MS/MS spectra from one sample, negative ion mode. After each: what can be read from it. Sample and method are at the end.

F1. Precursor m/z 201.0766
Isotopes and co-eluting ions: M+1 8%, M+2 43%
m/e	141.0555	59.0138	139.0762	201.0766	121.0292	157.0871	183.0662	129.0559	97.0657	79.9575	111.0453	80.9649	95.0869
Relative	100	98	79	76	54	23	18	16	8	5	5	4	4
The ion is C9H13O5-. Estimated probability 1.00. RT = 3.3 min Collision energy 30.
Peak formulas, by exact mass: 59.0138 = C2H3O2-; 95.0869 = C7H11-; 97.0657 = C6H9O-; 111.0453 = C6H7O2-; 121.0292 = C7H5O2-; 129.0559 = C6H9O3-; 139.0762 = C8H11O2-; 141.0555 = C7H9O3-; 157.0871 = C8H13O3-; 183.0662 = C9H11O4-; 201.0766 = C9H13O5- (precursor)

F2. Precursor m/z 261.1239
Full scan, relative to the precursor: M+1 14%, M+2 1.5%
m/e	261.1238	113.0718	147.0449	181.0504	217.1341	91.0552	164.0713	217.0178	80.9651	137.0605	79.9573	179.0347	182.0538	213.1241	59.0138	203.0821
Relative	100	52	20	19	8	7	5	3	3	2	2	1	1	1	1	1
The ion is C14H17N2O3-. Likely class: Carboxylic acids and derivatives. Estimated probability 1.00. RT = 3.3 min Collision energy 30.
Peak formulas, by exact mass: 91.0552 = C7H7-; 113.0718 = C5H9N2O-; 137.0605 = C8H9O2-; 147.0449 = C9H7O2-; 164.0713 = C9H10NO2-; 217.1341 = C13H17N2O-; 261.1238 = C14H17N2O3- (precursor)

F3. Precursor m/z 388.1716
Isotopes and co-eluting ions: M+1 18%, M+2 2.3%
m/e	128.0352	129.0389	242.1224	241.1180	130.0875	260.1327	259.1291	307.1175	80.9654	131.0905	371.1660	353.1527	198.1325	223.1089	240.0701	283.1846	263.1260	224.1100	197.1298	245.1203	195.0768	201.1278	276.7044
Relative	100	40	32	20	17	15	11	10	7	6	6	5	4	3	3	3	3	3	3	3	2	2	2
Likely formula C16H27N3O8 ([M-H]-, ion C16H26N3O8-). Estimated probability 0.99. RT = 3.3 min Collision energy 30.
Peak formulas, by exact mass: 128.0352 = C5H6NO3-; 130.0875 = C6H12NO2-; 241.1180 = C11H17N2O4-; 259.1291 = C11H19N2O5-

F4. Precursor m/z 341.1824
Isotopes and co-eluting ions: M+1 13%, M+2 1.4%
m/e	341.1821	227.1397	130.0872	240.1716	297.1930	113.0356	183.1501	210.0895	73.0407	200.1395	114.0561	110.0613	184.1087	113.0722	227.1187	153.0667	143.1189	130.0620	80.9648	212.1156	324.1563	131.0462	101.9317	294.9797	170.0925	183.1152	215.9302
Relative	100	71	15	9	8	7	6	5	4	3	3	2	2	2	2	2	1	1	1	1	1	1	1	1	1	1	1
Likely formula C15H26N4O5 ([M-H]-, ion C15H25N4O5-). Likely class: Polypeptides. Estimated probability 1.00. RT = 3.3 min Collision energy 30.
Peak formulas, by exact mass: 73.0407 = C2H5N2O-; 113.0356 = C4H5N2O2-; 130.0872 = C6H12NO2-; 183.1501 = C10H19N2O-; 200.1395 = C9H18N3O2-; 227.1397 = C11H19N2O3-; 240.1716 = C12H22N3O2-; 297.1930 = C14H25N4O3-; 341.1821 = C15H25N4O5- (precursor)

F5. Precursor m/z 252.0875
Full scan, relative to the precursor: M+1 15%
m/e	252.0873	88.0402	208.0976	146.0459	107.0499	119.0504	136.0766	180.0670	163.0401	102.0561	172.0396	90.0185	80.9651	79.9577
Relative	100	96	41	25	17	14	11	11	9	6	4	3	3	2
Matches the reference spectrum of N-Lactoyl-tyrosine (N-Lac-Tyr). Formula C12H15NO5, ion [M-H]-, structure CC(O)C(O)=NC(Cc1ccc(O)cc1)C(=O)O. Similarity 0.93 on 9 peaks. RT = 3.3 min Collision energy 30.
Peak formulas, by exact mass: 88.0402 = C3H6NO2-; 102.0561 = C4H8NO2-; 107.0499 = C7H7O- (*Cc1ccc(O)cc1); 119.0504 = C8H7O-; 136.0766 = C8H10NO-; 146.0459 = C5H8NO4- (*C(N=C(O)C(C)O)C(=O)O); 163.0401 = C9H7O3- (*C(Cc1ccc(O)cc1)C(=O)O); 180.0670 = C9H10NO3-; 208.0976 = C11H14NO3-; 252.0873 = C12H14NO5- (precursor)

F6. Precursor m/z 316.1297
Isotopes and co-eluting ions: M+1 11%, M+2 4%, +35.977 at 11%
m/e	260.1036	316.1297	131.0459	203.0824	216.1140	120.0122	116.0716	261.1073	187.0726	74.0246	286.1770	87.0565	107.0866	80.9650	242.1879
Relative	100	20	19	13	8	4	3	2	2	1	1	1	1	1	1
Formula C16H19N3O4 ([M-H]-), rings plus double bonds: 9. No structure assigned. RT = 3.3 min Collision energy 30.
Peak formulas, by exact mass: 131.0459 = C4H7N2O3-; 203.0824 = C11H11N2O2-; 216.1140 = C12H14N3O-; 260.1036 = C13H14N3O3-; 316.1297 = C16H18N3O4- (precursor)

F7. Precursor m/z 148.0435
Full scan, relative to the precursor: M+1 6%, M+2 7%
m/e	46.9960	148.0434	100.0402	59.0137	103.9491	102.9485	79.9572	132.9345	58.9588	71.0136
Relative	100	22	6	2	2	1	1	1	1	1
The ion is C5H10NO2S-. Estimated probability 1.00. RT = 3.2 min Collision energy 30.
Peak formulas, by exact mass: 46.9960 = CH3S-; 100.0402 = C4H6NO2-; 148.0434 = C5H10NO2S- (precursor)

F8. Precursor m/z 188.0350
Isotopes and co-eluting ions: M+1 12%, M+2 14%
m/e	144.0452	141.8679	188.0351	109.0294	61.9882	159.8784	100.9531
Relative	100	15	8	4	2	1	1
Likely formula C10H7NO3 ([M-H]-, ion C10H6NO3-). Estimated probability 0.97. RT = 3.2 min Collision energy 30.
Peak formulas, by exact mass: 144.0452 = C9H6NO-; 188.0351 = C10H6NO3- (precursor)
Structure candidates for C10H7NO3 [M-H]-, most likely first: Kynurenic acid, O=C(O)c1cc(=O)c2ccccc2[nH]1: 35%; 4-oxo-1H-quinoline-3-carboxylic acid, O=C(O)c1cnc2ccccc2c1O: 4%; something else: 61%

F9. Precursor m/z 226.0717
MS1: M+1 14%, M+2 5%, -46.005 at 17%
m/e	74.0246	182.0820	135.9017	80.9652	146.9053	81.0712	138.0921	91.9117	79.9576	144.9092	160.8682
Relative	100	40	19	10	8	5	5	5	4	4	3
The ion is C10H12NO5-. Estimated probability 0.99. RT = 3.3 min Collision energy 30.
Peak formulas, by exact mass: 74.0246 = C2H4NO2-; 81.0712 = C6H9-; 138.0921 = C8H12NO-; 182.0820 = C9H12NO3-

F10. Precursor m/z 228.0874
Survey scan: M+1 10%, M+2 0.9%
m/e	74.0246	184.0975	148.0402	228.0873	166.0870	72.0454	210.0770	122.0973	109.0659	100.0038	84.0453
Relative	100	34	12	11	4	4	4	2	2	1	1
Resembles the [M-H]- spectrum of Suberyl glycine (O=C(O)CCCCCCC(=O)NCC(=O)O, m/z 230.1034); the precursor differs by -H2. Likely C10H15NO5, observed as [M-H]-. The link is tentative. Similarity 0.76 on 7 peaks. RT = 3.3 min Collision energy 30.
Peak formulas, by exact mass: 72.0454 = C3H6NO-; 74.0246 = C2H4NO2-; 100.0038 = C3H2NO3-; 109.0659 = C7H9O-; 166.0870 = C9H12NO2-; 184.0975 = C9H14NO3-; 210.0770 = C10H12NO4-; 228.0873 = C10H14NO5- (precursor)

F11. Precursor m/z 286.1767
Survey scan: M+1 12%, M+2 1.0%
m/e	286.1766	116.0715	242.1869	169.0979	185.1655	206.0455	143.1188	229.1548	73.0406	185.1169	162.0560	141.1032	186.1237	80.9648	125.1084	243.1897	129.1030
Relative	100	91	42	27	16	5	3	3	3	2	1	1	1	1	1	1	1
The ion is C13H24N3O4-. Likely class: Polypeptides. Estimated probability 1.00. RT = 3.3 min Collision energy 30.
Peak formulas, by exact mass: 116.0715 = C5H10NO2-; 169.0979 = C8H13N2O2-; 185.1655 = C10H21N2O-; 242.1869 = C12H24N3O2-; 286.1766 = C13H24N3O4- (precursor)

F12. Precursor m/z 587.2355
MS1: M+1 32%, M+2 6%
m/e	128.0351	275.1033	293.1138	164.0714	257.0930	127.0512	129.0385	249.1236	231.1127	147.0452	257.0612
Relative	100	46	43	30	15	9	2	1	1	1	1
The ion is C28H35N4O10-. Likely class: Carboxylic acids and derivatives. Estimated probability 0.99. RT = 3.3 min Collision energy 30.
Peak formulas, by exact mass: 127.0512 = C5H7N2O2-; 128.0351 = C5H6NO3-; 164.0714 = C9H10NO2-; 257.0930 = C14H13N2O3-; 275.1033 = C14H15N2O4-; 293.1138 = C14H17N2O5-

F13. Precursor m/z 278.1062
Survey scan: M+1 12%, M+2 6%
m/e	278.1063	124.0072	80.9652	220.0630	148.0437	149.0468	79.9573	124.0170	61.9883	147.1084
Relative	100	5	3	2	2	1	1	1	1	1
The ion is C11H20NO5S-. Likely class: Fatty Acyls. Estimated probability 0.98. RT = 3.3 min Collision energy 30.
Peak formulas, by exact mass: 80.9652 = HO3S-; 124.0072 = C2H6NO3S-; 124.0170 = C6H4O3-•; 148.0437 = C5H10NO2S-; 278.1063 = C11H20NO5S- (precursor)

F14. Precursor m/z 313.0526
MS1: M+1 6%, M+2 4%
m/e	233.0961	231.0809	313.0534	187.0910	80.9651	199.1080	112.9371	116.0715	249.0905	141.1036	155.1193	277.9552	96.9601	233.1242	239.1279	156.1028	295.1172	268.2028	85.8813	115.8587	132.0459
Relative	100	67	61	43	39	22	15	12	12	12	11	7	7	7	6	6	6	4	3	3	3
Likely formula C9H18N2O6S2 ([M-H]-, ion C9H17N2O6S2-). Likely class: Carboxylic acids and derivatives. Estimated probability 0.98. RT = 3.2 min Collision energy 30.
Peak formulas, by exact mass: 80.9651 = HO3S-; 96.9601 = HO4S-; 112.9371 = HO3S2-; 116.0715 = C5H10NO2-; 141.1036 = C7H13N2O-; 155.1193 = C8H15N2O-; 156.1028 = C8H14NO2-; 187.0910 = C8H15N2OS-; 199.1080 = C9H15N2O3-; 231.0809 = C9H15N2O3S-; 233.0961 = C9H17N2O3S-; 249.0905 = C9H17N2O4S-; 313.0534 = C9H17N2O6S2- (precursor)

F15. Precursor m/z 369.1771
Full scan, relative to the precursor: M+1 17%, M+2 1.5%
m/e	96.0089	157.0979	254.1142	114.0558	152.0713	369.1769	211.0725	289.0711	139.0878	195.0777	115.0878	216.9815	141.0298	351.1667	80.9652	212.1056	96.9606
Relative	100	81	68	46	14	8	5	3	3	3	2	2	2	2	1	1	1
The ion is C16H25N4O6-. Estimated probability 1.00. RT = 3.3 min Collision energy 30.
Peak formulas, by exact mass: 96.0089 = C4H2NO2-; 114.0558 = C5H8NO2-; 152.0713 = C8H10NO2-; 157.0979 = C7H13N2O2-; 211.0725 = C9H11N2O4-; 254.1142 = C11H16N3O4-; 369.1769 = C16H25N4O6- (precursor)

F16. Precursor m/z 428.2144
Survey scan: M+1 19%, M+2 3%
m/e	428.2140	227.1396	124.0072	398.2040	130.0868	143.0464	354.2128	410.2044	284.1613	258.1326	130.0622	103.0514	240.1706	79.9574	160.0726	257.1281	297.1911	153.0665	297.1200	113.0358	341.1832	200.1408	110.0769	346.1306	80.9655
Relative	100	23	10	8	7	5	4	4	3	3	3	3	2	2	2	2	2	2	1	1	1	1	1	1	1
Likely formula C18H31N5O7 ([M-H]-, ion C18H30N5O7-). Likely class: Polypeptides. Estimated probability 0.99. RT = 3.3 min Collision energy 30.
Peak formulas, by exact mass: 103.0514 = C3H7N2O2-; 113.0358 = C4H5N2O2-; 130.0622 = C4H8N3O2-; 130.0868 = C6H12NO2-; 143.0464 = C5H7N2O3-; 153.0665 = C7H9N2O2-; 160.0726 = C5H10N3O3-; 200.1408 = C9H18N3O2-; 227.1396 = C11H19N2O3-; 240.1706 = C12H22N3O2-; 257.1281 = C15H17N2O2-; 258.1326 = C10H18N4O4-•; 284.1613 = C13H22N3O4-; 297.1200 = C12H17N4O5-; 341.1832 = C15H25N4O5-; 398.2040 = C17H28N5O6-; 410.2044 = C18H28N5O6-; 428.2140 = C18H30N5O7- (precursor)

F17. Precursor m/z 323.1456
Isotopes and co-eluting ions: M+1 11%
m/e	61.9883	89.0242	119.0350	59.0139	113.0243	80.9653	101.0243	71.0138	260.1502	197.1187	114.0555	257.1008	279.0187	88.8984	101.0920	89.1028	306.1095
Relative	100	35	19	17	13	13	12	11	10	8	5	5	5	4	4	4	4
The ion is C12H23N2O8-. Estimated probability 0.96. RT = 3.3 min Collision energy 30.
Peak formulas, by exact mass: 59.0139 = C2H3O2-; 71.0138 = C3H3O2-; 89.0242 = C3H5O3-; 101.0243 = C4H5O3-; 113.0243 = C5H5O3-; 114.0555 = C5H8NO2-; 119.0350 = C4H7O4-; 197.1187 = C11H17O3-

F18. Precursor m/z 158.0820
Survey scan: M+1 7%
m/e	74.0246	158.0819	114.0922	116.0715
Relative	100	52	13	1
Likely formula C7H13NO3 ([M-H]-, ion C7H12NO3-). Likely class: Carboxylic acids and derivatives. Estimated probability 0.99. RT = 3.3 min Collision energy 30.
Peak formulas, by exact mass: 74.0246 = C2H4NO2-; 114.0922 = C6H12NO-; 158.0819 = C7H12NO3- (precursor)
Structure candidates for C7H13NO3 [M-H]-, most likely first: Isovalerylglycine, CC(C)CC(=O)NCC(=O)O: 8%; Gly-C5:0, CCCCC(=O)NCC(=O)O: 7%; 2-methylbutyrylglycine, CCC(C)C(=O)NCC(=O)O: 5%; something else: 80%

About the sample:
Source: Mus musculus
Mass spectrometer: Thermo Orbitrap Exploris 120
Sample metadata: extract: 80% methanol-water; material: ileal contents; treatment: saline control (gavage); time: 8 weeks; dose: 0 mg/kg; strain: C57BL/6J
Dataset: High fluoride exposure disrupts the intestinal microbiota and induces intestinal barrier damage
